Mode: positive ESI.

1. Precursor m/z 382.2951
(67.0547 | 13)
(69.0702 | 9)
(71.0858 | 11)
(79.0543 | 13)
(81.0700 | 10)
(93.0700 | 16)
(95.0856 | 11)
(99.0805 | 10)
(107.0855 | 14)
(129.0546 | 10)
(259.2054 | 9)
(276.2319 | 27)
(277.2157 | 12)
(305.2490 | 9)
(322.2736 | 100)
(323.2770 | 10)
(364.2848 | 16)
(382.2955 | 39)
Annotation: Ion formula C22H40NO4+; adduct and structure open. Confidence 0.99. Retention 5.1 min.
Peak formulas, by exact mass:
67.0547 C5H7+
69.0702 C5H9+
71.0858 C5H11+
79.0543 C6H7+
81.0700 C6H9+
93.0700 C7H9+
95.0856 C7H11+
99.0805 C6H11O+
107.0855 C8H11+
129.0546 C6H9O3+
276.2319 C18H30NO+
277.2157 C18H29O2+
322.2736 C20H36NO2+ (loss of C2H4O2)
364.2848 C22H38NO3+ (loss of H2O)
382.2955 C22H40NO4+ precursor

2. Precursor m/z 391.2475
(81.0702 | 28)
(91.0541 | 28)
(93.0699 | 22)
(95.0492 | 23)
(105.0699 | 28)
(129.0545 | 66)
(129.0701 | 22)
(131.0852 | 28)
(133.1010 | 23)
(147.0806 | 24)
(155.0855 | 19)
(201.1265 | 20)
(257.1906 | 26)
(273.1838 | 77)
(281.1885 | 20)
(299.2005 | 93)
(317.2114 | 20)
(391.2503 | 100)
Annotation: Ion formula C23H35O5+; adduct and structure open. Confidence 0.99. Retention 4.2 min.
Chance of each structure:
CCCCCC(O)C=CC1C=CC(=O)C1CC=CCCCC(=O)OC(CO)CO as [M+H-H2O]+: 0.07
CCCCCC(O)C=CC1C2CC(OO2)C1CC=CCCCC(=O)OCC(O)CO as [M+H-2H2O]+: 0.07
CCCCCC(O)C=CC1OC2CC(O2)C1CC=CCCCC(=O)OC(CO)CO as [M+H-2H2O]+: 0.04
none of these: 0.82
Peak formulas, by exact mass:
81.0702 C6H9+
91.0541 C7H7+
93.0699 C7H9+
95.0492 C6H7O+
105.0699 C8H9+
129.0545 C6H9O3+
129.0701 C10H9+
131.0852 C10H11+
133.1010 C10H13+
147.0806 C10H11O+
155.0855 C12H11+
201.1265 C14H17O+
257.1906 C18H25O+
299.2005 C20H27O2+ (loss of C3H8O3)
317.2114 C20H29O3+ (loss of C3H6O2)
391.2503 C23H35O5+ precursor

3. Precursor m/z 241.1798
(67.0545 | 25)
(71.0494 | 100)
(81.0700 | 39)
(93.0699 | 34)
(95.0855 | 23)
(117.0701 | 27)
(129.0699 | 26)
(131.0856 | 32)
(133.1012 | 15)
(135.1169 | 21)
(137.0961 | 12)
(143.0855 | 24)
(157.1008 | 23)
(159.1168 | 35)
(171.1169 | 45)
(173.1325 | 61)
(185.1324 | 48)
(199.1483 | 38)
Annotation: Best ion formula, uncertain: C14H25O3+. Confidence 0.76. Retention 5.7 min.
Peak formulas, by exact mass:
67.0545 C5H7+
71.0494 C4H7O+
81.0700 C6H9+
93.0699 C7H9+
95.0855 C7H11+
117.0701 C9H9+
129.0699 C10H9+
131.0856 C10H11+
135.1169 C10H15+
137.0961 C9H13O+
143.0855 C11H11+ (loss of C3H14O3)
157.1008 C12H13+ (loss of C2H12O3)
159.1168 C12H15+ (loss of C2H10O3)
171.1169 C13H15+ (loss of CH10O3)
173.1325 C13H17+ (loss of CH8O3)

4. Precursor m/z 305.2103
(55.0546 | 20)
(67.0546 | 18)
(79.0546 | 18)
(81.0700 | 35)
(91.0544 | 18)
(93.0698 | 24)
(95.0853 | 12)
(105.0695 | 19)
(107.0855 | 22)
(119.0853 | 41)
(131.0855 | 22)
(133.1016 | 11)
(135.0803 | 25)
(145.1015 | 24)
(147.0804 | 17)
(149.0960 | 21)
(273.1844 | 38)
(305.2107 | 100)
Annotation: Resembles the [M+H-H2O]+ spectrum of FA 20:4;O (m/z 303.2319); the precursor differs by +O -CH2. That gives C19H29O3+. Treat the relationship as a lead only. Retention 5.2 min.
Peak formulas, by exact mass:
55.0546 C4H7+
67.0546 C5H7+
79.0546 C6H7+
81.0700 C6H9+
91.0544 C7H7+
93.0698 C7H9+
95.0853 C7H11+
105.0695 C8H9+
107.0855 C8H11+
119.0853 C9H11+
131.0855 C10H11+
133.1016 C10H13+
135.0803 C9H11O+
145.1015 C11H13+
147.0804 C10H11O+
149.0960 C10H13O+
305.2107 C19H29O3+ precursor

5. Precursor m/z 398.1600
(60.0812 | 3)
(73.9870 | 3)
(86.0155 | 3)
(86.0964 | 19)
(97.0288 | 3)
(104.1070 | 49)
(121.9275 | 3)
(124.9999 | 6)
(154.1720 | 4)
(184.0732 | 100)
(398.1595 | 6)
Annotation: Best formula C22H23NO6 as [M+H]+; not identified further. Retention 0.4 min.
Peak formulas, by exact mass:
86.0964 C5H12N+
104.1070 C5H14NO+
184.0732 C9H12O4+•
398.1595 C22H24NO6+ precursor

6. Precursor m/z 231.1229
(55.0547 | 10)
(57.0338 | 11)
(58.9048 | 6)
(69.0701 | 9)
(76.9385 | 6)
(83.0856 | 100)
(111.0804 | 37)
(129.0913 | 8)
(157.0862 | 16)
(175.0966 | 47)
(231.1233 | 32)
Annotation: Ion formula C11H19O5+; adduct and structure open. Confidence 0.99. Retention 2.5 min.
Chance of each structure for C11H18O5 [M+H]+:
8-(oxiran-2-ylmethoxy)-8-oxooctanoic acid, O=C(O)CCCCCCC(=O)OCC1CO1: 0.24
O=C1CCCCCCC(=O)OC(CO)CO1 (in silico): 0.03
none of these: 0.73
Peak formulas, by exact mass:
55.0547 C4H7+
57.0338 C3H5O+
69.0701 C5H9+
83.0856 C6H11+
111.0804 C7H11O+
129.0913 C7H13O2+
157.0862 C8H13O3+ (loss of C3H6O2)
175.0966 C8H15O4+ (loss of C3H4O)
231.1233 C11H19O5+ precursor

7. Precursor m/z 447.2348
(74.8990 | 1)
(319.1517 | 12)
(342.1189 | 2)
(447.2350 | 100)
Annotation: Ion formula C23H36NaO7+; adduct and structure open. Likely class: Prenol lipids. Confidence 0.95. Retention 5.1 min.
Peak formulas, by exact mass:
319.1517 C16H24NaO5+
447.2350 C23H36NaO7+ precursor

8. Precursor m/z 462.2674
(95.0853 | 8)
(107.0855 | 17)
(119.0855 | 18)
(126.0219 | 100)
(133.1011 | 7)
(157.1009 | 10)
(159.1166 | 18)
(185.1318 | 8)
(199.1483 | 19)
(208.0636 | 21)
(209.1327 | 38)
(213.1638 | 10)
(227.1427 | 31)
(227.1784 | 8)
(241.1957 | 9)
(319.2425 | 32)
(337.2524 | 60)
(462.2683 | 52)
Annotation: Best ion formula, uncertain: C26H40NO4S+. Confidence 0.64. Retention 4.3 min.
Peak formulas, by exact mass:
95.0853 C7H11+
107.0855 C8H11+
119.0855 C9H11+
126.0219 C2H8NO3S+
133.1011 C10H13+
157.1009 C12H13+
159.1166 C12H15+
185.1318 C14H17+
199.1483 C15H19+
208.0636 C7H14NO4S+
209.1327 C16H17+
213.1638 C16H21+
227.1427 C16H19O+
241.1957 C18H25+
319.2425 C24H31+
337.2524 C24H33O+
462.2683 C26H40NO4S+ precursor

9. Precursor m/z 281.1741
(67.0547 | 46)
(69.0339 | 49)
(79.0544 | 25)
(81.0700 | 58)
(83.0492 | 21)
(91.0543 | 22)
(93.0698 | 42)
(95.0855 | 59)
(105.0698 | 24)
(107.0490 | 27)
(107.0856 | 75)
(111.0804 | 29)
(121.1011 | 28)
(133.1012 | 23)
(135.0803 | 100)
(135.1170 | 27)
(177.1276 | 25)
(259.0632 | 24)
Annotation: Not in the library, but it fragments like Sterebin A (CC(=O)C=CC1C(C)(O)C(O)C(O)C2C(C)(C)CCCC21C) offset by -30.0470 = -C2H6. Likely C16H24O4, observed as [M+H]+. The link is tentative. Retention 5.6 min.
Peak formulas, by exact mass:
67.0547 C5H7+
69.0339 C4H5O+
79.0544 C6H7+
81.0700 C6H9+
83.0492 C5H7O+
91.0543 C7H7+
93.0698 C7H9+
95.0855 C7H11+
105.0698 C8H9+
107.0490 C7H7O+
107.0856 C8H11+
111.0804 C7H11O+
121.1011 C9H13+
133.1012 C10H13+
135.0803 C9H11O+
135.1170 C10H15+

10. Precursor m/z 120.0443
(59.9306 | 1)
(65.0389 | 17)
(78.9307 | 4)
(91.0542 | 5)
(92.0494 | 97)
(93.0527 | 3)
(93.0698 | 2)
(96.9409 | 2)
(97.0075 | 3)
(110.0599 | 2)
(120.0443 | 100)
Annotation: [M+H-H2O]+ of C7H7NO2: 2-Aminobenzoic acid, Nc1ccccc1C(=O)O. Confidence 0.93. Retention 3.8 min.
Chance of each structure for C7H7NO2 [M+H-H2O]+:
2-Aminobenzoic acid, Nc1ccccc1C(=O)O: 0.93
none of these: 0.07
Peak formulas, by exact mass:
65.0389 C5H5+ (loss of C2HNO)
92.0494 C6H6N+ (loss of CO)
120.0443 C7H6NO+ precursor

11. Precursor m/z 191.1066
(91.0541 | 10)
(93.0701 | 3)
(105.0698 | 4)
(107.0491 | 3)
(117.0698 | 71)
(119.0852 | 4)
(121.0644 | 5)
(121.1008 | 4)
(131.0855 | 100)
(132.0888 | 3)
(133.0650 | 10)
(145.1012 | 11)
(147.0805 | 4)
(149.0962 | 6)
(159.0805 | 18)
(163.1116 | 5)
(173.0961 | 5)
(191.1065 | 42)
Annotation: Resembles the [M+H-H2O]+ spectrum of Methyl jasmonate (CCC=CCC1C(=O)CCC1CC(=O)OC, m/z 207.1380); the precursor differs by -CH4. That gives C12H15O2+. Treat the relationship as a lead only. Retention 3.7 min.
Peak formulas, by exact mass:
91.0541 C7H7+
93.0701 C7H9+ (loss of C5H6O2)
105.0698 C8H9+ (loss of C4H6O2)
117.0698 C9H9+ (loss of C3H6O2)
119.0852 C9H11+ (loss of C3H4O2)
131.0855 C10H11+ (loss of C2H4O2)
133.0650 C9H9O+ (loss of C3H6O)
149.0962 C10H13O+ (loss of C2H2O)
159.0805 C11H11O+ (loss of CH4O)
173.0961 C12H13O+ (loss of H2O)
191.1065 C12H15O2+ precursor

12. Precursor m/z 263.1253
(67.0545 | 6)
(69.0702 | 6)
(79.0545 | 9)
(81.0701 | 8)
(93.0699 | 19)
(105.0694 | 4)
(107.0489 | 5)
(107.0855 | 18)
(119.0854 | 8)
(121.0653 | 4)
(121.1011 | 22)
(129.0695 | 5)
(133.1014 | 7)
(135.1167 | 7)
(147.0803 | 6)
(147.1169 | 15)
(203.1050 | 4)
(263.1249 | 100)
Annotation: Ion formula C13H20NaO4+; adduct and structure open. Another ion of the same compound would help confirm this. Confidence 0.94. Retention 4.8 min.
Peak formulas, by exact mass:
67.0545 C5H7+
69.0702 C5H9+
79.0545 C6H7+
81.0701 C6H9+
93.0699 C7H9+
105.0694 C8H9+
107.0489 C7H7O+
107.0855 C8H11+
119.0854 C9H11+
121.0653 C8H9O+
121.1011 C9H13+
129.0695 C10H9+
133.1014 C10H13+
135.1167 C10H15+
147.0803 C10H11O+
147.1169 C11H15+
203.1050 C11H16NaO2+ (loss of C2H4O2)
263.1249 C13H20NaO4+ precursor

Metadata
Organism or sample type: Mus musculus
Instrument: Q Exactive
Sample metadata: method: C18 reverse phase, positive ESI, Q Exactive; extract: methanol-water (1:1); sex: female
Title: ABX 3D Mouse Plates 17-21
Tags: Antibiotics, mouse models
Repository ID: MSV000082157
